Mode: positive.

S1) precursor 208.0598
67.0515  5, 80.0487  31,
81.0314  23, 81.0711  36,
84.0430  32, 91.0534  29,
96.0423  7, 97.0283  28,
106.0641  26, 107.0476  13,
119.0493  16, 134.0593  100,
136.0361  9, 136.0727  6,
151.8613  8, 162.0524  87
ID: The ion is C10H10NO4+. Another ion of the same compound would help confirm this. Confidence 0.93. Retention 2376 s.
Peak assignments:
  80.0487 = C5H6N+
  91.0534 = C7H7+
  97.0283 = C5H5O2+
  106.0641 = C7H8N+
  119.0493 = C8H7O+ (loss of C2H3NO3)
  134.0593 = C8H8NO+ (loss of C2H2O3)

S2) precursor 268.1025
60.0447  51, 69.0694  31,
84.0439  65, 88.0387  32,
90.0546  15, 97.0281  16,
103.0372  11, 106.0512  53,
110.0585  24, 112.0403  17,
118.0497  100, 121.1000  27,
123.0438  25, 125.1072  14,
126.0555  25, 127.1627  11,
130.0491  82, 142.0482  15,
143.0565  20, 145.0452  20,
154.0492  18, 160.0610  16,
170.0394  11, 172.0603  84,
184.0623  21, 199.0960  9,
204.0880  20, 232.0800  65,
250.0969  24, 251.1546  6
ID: C9H18NO8+; most likely C9H17NO8 as [M+H]+. No structure assigned. Confidence 0.99. Retention 2430 s.
Peak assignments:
  60.0447 = C2H6NO+
  69.0694 = C5H9+
  84.0439 = C4H6NO+
  88.0387 = C3H6NO2+
  90.0546 = C3H8NO2+
  97.0281 = C5H5O2+
  118.0497 = C4H8NO3+
  123.0438 = C7H7O2+
  126.0555 = C6H8NO2+
  130.0491 = C5H8NO3+
  154.0492 = C7H8NO3+
  160.0610 = C6H10NO4+
  172.0603 = C7H10NO4+ (loss of C2H8O4)
  232.0800 = C9H14NO6+ (loss of 2 H2O)

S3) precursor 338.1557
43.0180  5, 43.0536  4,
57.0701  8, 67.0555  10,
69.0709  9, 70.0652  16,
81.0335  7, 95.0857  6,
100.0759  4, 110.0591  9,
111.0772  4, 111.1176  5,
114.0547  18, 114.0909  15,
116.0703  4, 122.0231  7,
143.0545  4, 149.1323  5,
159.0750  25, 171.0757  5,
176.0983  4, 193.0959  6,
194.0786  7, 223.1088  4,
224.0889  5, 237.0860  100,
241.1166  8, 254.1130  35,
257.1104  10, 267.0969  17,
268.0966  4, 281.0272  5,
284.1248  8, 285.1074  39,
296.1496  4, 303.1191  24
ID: C12H24N3O8+; most likely C12H23N3O8 as [M+H]+. No structure assigned. Confidence 0.95. Retention 2581 s.
Peak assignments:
  43.0180 = C2H3O+
  43.0536 = C3H7+
  57.0701 = C4H9+
  70.0652 = C4H8N+
  81.0335 = C5H5O+
  95.0857 = C7H11+
  110.0591 = C6H8NO+
  111.1176 = C8H15+
  114.0547 = C5H8NO2+
  114.0909 = C6H12NO+
  122.0231 = C6H4NO2+
  149.1323 = C11H17+
  171.0757 = C7H11N2O3+
  193.0959 = C10H13N2O2+
  237.0860 = C11H13N2O4+
  241.1166 = C11H17N2O4+ (loss of CH7NO4)
  254.1130 = C11H16N3O4+ (loss of CH8O4)
  267.0969 = C12H15N2O5+ (loss of H9NO3)
  284.1248 = C12H18N3O5+ (loss of 3 H2O)
  285.1074 = C12H17N2O6+ (loss of 2 H2O + NH3)
  303.1191 = C12H19N2O7+ (loss of H2O + NH3)
Ranked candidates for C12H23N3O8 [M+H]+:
  NC(=O)NCCCC(NCC(=O)C(O)C(O)C(O)CO)C(=O)O (in silico) (0.12)
  NC(=O)NCCCC(NCC1(O)OC(CO)C(O)C1O)C(=O)O (in silico) (0.03)
  none of these (0.85)

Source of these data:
Organism or sample type: Homo sapiens
Instrument: 6545 Q-TOF LC/MS
Dose: 8 uL injection
Project: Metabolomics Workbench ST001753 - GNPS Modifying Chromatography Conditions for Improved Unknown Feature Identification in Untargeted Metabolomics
